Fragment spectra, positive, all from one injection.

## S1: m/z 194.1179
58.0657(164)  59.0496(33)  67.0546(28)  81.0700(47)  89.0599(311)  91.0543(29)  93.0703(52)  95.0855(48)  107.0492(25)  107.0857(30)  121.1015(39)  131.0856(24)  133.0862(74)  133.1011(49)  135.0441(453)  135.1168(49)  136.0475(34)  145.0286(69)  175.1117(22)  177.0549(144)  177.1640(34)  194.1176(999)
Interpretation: Fragment formulas: 135.1168 C10H15+, 135.0441 C8H7O2+, 133.1011 C10H13+, 95.0855 C7H11+, 93.0703 C7H9+, 58.0657 C3H8N+. The ion is C11H16NO2+. Elutes at 3.2 min.
Ranked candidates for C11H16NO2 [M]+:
(4-carboxyphenyl)methyl-trimethylazanium, C[N+](C)(C)Cc1ccc(C(=O)O)cc1 (0.15)
something else (0.85)

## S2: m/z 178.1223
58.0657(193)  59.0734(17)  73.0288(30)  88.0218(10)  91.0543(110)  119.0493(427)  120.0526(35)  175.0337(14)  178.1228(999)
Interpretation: Peaks explained: 119.0493 C8H7O+, 91.0543 C7H7+, 58.0657 C3H8N+. The ion is C11H16NO+. Likely class: Benzene and substituted derivatives. Elutes at 3.1 min.
Ranked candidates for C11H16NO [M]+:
(3-formylphenyl)methyl-trimethylazanium, C[N+](C)(C)Cc1cccc(C=O)c1 (0.18)
(2-formylphenyl)methyl-trimethylazanium, C[N+](C)(C)Cc1ccccc1C=O (0.18)
trimethyl(phenacyl)azanium, C[N+](C)(C)CC(=O)c1ccccc1 (0.16)
(4-formylphenyl)methyl-trimethylazanium, C[N+](C)(C)Cc1ccc(C=O)cc1 (0.04)
something else (0.44)

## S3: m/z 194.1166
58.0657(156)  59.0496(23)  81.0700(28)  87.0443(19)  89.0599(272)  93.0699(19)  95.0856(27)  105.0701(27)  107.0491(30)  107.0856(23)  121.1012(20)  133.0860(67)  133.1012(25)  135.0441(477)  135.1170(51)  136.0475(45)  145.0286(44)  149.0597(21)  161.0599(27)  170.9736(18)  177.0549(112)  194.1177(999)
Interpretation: The ion is C11H16NO2+. Elutes at 3.9 min.
Ranked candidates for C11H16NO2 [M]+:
(4-carboxyphenyl)methyl-trimethylazanium, C[N+](C)(C)Cc1ccc(C(=O)O)cc1 (0.15)
something else (0.85)

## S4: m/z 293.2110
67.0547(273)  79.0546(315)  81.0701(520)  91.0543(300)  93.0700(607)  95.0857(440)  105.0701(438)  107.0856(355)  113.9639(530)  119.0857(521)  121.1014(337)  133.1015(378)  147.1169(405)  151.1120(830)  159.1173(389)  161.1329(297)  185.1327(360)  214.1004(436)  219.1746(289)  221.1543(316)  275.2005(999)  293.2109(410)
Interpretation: Fragment formulas: 275.2005 C18H27O2+, 151.1120 C10H15O+. The ion is C18H29O3+. Elutes at 3.9 min.

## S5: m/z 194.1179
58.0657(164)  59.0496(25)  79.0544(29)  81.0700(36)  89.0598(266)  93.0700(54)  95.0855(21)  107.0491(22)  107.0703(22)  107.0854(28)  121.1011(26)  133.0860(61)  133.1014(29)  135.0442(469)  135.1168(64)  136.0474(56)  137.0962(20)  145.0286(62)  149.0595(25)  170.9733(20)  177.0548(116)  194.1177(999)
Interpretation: Main product ions: 135.1168 C10H15+, 135.0442 C8H7O2+, 133.1014 C10H13+, 93.0700 C7H9+, 81.0700 C6H9+, 58.0657 C3H8N+. The ion is C11H16NO2+. Elutes at 3.3 min.
Ranked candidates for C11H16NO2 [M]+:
(4-carboxyphenyl)methyl-trimethylazanium, C[N+](C)(C)Cc1ccc(C(=O)O)cc1 (0.15)
something else (0.85)

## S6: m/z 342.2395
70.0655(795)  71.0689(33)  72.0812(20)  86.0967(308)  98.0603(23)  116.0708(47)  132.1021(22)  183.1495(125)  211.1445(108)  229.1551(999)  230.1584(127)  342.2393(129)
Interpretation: Fragments: 229.1551 C11H21N2O3+, 86.0967 C5H12N+, 70.0655 C4H8N+. [M+H]+, C17H31N3O4, C1CCC(C(=O)NC(C(=O)O)C(C)CC)N1C(=O)C(N)C(C)CC, diprotin A [level 2] No standard was run, so an isomer is possible. Class: Organic acids and derivatives / Carboxylic acids and derivatives. Elutes at 2.2 min.

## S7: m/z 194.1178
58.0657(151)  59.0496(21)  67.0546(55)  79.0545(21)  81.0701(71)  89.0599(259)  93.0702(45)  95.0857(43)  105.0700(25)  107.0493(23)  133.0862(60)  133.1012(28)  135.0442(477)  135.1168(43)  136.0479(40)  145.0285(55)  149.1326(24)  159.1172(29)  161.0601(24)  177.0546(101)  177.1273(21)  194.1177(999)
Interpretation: Peaks explained: 135.0442 C8H7O2+, 81.0701 C6H9+, 58.0657 C3H8N+. The ion is C11H16NO2+. Elutes at 3.7 min.
Ranked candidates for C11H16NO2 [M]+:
(4-carboxyphenyl)methyl-trimethylazanium, C[N+](C)(C)Cc1ccc(C(=O)O)cc1 (0.15)
something else (0.85)

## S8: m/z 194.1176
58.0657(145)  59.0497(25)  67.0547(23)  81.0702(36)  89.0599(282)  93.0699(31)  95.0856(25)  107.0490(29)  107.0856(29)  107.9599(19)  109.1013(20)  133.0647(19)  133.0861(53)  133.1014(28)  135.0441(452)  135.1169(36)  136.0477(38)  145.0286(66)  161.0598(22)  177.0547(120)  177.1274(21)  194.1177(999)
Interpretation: Peaks explained: 135.1169 C10H15+, 135.0441 C8H7O2+, 81.0702 C6H9+, 58.0657 C3H8N+. The ion is C11H16NO2+. Elutes at 3.5 min.
Ranked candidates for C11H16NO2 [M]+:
(4-carboxyphenyl)methyl-trimethylazanium, C[N+](C)(C)Cc1ccc(C(=O)O)cc1 (0.15)
something else (0.85)

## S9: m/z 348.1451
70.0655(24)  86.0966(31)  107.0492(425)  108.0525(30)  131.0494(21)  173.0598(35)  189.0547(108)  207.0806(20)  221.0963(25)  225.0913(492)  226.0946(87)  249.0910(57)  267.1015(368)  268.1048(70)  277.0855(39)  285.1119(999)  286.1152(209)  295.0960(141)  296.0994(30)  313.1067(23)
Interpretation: Fragment formulas: 285.1119 C17H17O4+, 267.1015 C17H15O3+, 225.0913 C15H13O2+, 107.0492 C7H7O+. Ion C18H22NO6+, likely [M+NH4]+ of C18H18O6; structure open. Elutes at 2.8 min.

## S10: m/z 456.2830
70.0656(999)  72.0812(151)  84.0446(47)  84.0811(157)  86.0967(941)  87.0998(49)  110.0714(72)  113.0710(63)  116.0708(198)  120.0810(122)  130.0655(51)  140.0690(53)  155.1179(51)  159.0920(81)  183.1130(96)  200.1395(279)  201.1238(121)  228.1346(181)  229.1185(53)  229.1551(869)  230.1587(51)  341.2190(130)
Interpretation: Fragments: 229.1551 C11H21N2O3+, 86.0967 C5H12N+, 70.0656 C4H8N+. Ion C21H38N5O6+, likely [M+H]+ of C21H37N5O6; structure open. Likely class: Polypeptides. Elutes at 2.5 min.

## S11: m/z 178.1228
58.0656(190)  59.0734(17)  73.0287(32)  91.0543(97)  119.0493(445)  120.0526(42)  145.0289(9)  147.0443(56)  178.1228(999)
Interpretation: Fragment formulas: 119.0493 C8H7O+, 58.0656 C3H8N+. The ion is C11H16NO+. Likely class: Benzene and substituted derivatives. Elutes at 3.3 min.
Ranked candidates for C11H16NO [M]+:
(3-formylphenyl)methyl-trimethylazanium, C[N+](C)(C)Cc1cccc(C=O)c1 (0.34)
(2-formylphenyl)methyl-trimethylazanium, C[N+](C)(C)Cc1ccccc1C=O (0.27)
trimethyl(phenacyl)azanium, C[N+](C)(C)CC(=O)c1ccccc1 (0.16)
(4-formylphenyl)methyl-trimethylazanium, C[N+](C)(C)Cc1ccc(C=O)cc1 (0.04)
something else (0.19)

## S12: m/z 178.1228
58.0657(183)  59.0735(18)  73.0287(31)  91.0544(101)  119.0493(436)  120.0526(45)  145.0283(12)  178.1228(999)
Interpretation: Fragment formulas: 119.0493 C8H7O+, 58.0657 C3H8N+. The ion is C11H16NO+. Likely class: Benzene and substituted derivatives. Elutes at 3.6 min.
Ranked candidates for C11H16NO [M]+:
(3-formylphenyl)methyl-trimethylazanium, C[N+](C)(C)Cc1cccc(C=O)c1 (0.34)
(2-formylphenyl)methyl-trimethylazanium, C[N+](C)(C)Cc1ccccc1C=O (0.27)
trimethyl(phenacyl)azanium, C[N+](C)(C)CC(=O)c1ccccc1 (0.16)
(4-formylphenyl)methyl-trimethylazanium, C[N+](C)(C)Cc1ccc(C=O)cc1 (0.04)
something else (0.19)

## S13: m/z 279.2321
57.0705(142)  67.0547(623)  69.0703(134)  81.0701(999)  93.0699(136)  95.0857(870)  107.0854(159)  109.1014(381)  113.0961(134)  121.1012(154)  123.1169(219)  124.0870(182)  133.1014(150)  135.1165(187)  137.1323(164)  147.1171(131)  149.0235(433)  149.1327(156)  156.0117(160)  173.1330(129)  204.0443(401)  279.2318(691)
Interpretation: The ion is C18H31O2+. Elutes at 4.0 min.

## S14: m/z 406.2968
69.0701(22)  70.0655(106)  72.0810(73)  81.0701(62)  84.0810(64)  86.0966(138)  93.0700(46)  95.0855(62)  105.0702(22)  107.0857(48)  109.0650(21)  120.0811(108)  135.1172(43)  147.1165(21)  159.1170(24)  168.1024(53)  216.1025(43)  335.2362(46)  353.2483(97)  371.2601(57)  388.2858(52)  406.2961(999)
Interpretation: Tentative composition C24H40NO4+. This ion alone may not settle the call. Elutes at 3.4 min.

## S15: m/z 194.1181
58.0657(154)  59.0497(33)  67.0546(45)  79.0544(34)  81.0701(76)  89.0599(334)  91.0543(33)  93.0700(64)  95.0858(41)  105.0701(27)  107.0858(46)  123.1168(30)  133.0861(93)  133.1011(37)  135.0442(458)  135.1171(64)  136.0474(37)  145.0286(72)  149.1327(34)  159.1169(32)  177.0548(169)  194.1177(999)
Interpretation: Main product ions: 135.0442 C8H7O2+, 81.0701 C6H9+, 58.0657 C3H8N+. The ion is C11H16NO2+. Elutes at 3.0 min.
Ranked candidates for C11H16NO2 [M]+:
(4-carboxyphenyl)methyl-trimethylazanium, C[N+](C)(C)Cc1ccc(C(=O)O)cc1 (0.15)
something else (0.85)

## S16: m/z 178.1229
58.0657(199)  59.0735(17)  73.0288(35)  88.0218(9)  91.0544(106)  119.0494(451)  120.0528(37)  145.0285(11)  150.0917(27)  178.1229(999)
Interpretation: Fragment formulas: 119.0494 C8H7O+, 91.0544 C7H7+, 58.0657 C3H8N+. The ion is C11H16NO+. Elutes at 2.8 min.
Ranked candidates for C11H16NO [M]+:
(3-formylphenyl)methyl-trimethylazanium, C[N+](C)(C)Cc1cccc(C=O)c1 (0.34)
(2-formylphenyl)methyl-trimethylazanium, C[N+](C)(C)Cc1ccccc1C=O (0.27)
trimethyl(phenacyl)azanium, C[N+](C)(C)CC(=O)c1ccccc1 (0.16)
(4-formylphenyl)methyl-trimethylazanium, C[N+](C)(C)Cc1ccc(C=O)cc1 (0.04)
something else (0.19)

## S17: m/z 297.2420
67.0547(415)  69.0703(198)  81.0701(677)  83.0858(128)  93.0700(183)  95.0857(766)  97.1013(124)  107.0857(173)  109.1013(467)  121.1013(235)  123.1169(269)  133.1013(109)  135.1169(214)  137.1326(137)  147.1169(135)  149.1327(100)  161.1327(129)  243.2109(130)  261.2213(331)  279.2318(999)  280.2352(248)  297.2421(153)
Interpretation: Fragments: 279.2318 C18H31O2+, 95.0857 C7H11+, 81.0701 C6H9+. The ion is C18H33O3+. Elutes at 3.8 min.

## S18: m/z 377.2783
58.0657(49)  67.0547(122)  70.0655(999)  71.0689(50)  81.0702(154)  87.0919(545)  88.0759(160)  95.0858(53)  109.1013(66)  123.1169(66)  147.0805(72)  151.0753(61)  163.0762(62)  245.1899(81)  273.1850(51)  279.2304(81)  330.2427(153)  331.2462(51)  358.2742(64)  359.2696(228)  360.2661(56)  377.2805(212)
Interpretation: The ion is C22H37N2O3+. Elutes at 3.9 min.

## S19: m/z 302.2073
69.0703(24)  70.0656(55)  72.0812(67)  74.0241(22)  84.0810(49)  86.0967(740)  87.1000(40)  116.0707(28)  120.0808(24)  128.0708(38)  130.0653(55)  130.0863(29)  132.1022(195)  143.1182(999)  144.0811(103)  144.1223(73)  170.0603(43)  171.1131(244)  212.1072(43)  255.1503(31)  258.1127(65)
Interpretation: Main product ions: 171.1131 C8H15N2O2+, 143.1182 C7H15N2O+, 86.0967 C5H12N+. Ion C14H28N3O4+, likely [M+H]+ of C14H27N3O4; structure open. Elutes at 2.4 min.
Ranked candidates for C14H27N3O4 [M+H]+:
Gly-Ile-Ile, CCC(C)C(NC(=O)C(NC(=O)CN)C(C)CC)C(=O)O (0.17)
Gly-Leu-Ile, CCC(C)C(NC(=O)C(CC(C)C)NC(=O)CN)C(=O)O (0.05)
Gly-Ile-Leu, CCC(C)C(NC(=O)CN)C(=O)NC(CC(C)C)C(=O)O (0.04)
something else (0.74)

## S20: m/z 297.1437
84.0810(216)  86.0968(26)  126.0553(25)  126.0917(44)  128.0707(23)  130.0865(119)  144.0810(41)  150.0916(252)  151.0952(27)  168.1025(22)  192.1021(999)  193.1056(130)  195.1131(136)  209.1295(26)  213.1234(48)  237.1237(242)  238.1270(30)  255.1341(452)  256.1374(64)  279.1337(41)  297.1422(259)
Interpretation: Ion C14H21N2O5+, likely [M+H]+ of C14H20N2O5; structure open. Elutes at 2.7 min.

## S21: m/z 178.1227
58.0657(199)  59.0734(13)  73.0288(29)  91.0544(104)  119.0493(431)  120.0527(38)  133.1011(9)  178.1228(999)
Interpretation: Main product ions: 119.0493 C8H7O+, 91.0544 C7H7+, 58.0657 C3H8N+. The ion is C11H16NO+. Likely class: Benzene and substituted derivatives. Elutes at 3.8 min.
Ranked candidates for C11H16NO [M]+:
(3-formylphenyl)methyl-trimethylazanium, C[N+](C)(C)Cc1cccc(C=O)c1 (0.34)
(2-formylphenyl)methyl-trimethylazanium, C[N+](C)(C)Cc1ccccc1C=O (0.27)
trimethyl(phenacyl)azanium, C[N+](C)(C)CC(=O)c1ccccc1 (0.16)
(4-formylphenyl)methyl-trimethylazanium, C[N+](C)(C)Cc1ccc(C=O)cc1 (0.04)
something else (0.19)

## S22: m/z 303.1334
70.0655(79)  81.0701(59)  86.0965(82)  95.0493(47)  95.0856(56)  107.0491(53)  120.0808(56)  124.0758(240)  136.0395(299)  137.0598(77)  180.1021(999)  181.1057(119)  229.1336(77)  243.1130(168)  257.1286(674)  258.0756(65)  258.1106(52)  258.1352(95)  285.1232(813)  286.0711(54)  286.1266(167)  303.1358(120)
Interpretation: Assigned ions: 285.1232 C16H17N2O3+, 180.1021 C10H14NO2+. The ion is C16H19N2O4+. Elutes at 3.1 min.

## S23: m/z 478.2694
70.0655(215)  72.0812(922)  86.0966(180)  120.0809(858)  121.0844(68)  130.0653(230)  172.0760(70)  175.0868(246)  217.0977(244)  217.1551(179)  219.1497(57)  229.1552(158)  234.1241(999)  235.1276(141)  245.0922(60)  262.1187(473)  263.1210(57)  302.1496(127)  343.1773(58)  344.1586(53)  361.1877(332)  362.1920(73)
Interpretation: Main product ions: 361.1877 C18H25N4O4+, 262.1187 C13H16N3O3+, 234.1241 C12H16N3O2+, 72.0812 C4H10N+. Ion C23H36N5O6+, likely [M+H]+ of C23H35N5O6; structure open. Likely class: Polypeptides. Elutes at 2.5 min.
Ranked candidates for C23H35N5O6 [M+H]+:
CC(C)C(NC(=O)C(NC(=O)C(Cc1ccccc1)NC(=O)C(N)CC(N)=O)C(C)C)C(=O)O (in silico) (0.22)
something else (0.78)

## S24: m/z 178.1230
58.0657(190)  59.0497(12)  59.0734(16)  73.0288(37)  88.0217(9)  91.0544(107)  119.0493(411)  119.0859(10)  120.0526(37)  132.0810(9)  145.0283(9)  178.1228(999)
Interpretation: Main product ions: 119.0493 C8H7O+, 91.0544 C7H7+, 58.0657 C3H8N+. The ion is C11H16NO+. Likely class: Benzene and substituted derivatives. Elutes at 2.9 min.
Ranked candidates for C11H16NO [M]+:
(3-formylphenyl)methyl-trimethylazanium, C[N+](C)(C)Cc1cccc(C=O)c1 (0.34)
(2-formylphenyl)methyl-trimethylazanium, C[N+](C)(C)Cc1ccccc1C=O (0.27)
trimethyl(phenacyl)azanium, C[N+](C)(C)CC(=O)c1ccccc1 (0.16)
(4-formylphenyl)methyl-trimethylazanium, C[N+](C)(C)Cc1ccc(C=O)cc1 (0.04)
something else (0.19)

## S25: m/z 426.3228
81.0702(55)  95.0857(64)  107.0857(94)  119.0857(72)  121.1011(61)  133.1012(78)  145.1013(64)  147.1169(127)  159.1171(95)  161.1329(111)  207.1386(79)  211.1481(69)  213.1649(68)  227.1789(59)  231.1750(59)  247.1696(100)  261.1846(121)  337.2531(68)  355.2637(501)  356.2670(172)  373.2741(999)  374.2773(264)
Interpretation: Peaks explained: 373.2741 C24H37O3+, 355.2637 C24H35O2+, 147.1169 C11H15+. C24H40O5, [M+NH4]+: cholic acid or an isomer (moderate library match). CC(CCC(=O)O)C1CCC2C3C(O)CC4CC(O)CCC4(C)C3CC(O)C12C. Class: Lipids and lipid-like molecules / Steroids and steroid derivatives. Elutes at 3.8 min.

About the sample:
Organism or sample type: Mus musculus
Instrument: Q Exactive
Strain: C57BL/6N
Method: C18 UHPLC, Q Exactive, positive mode
Material: feces
Study: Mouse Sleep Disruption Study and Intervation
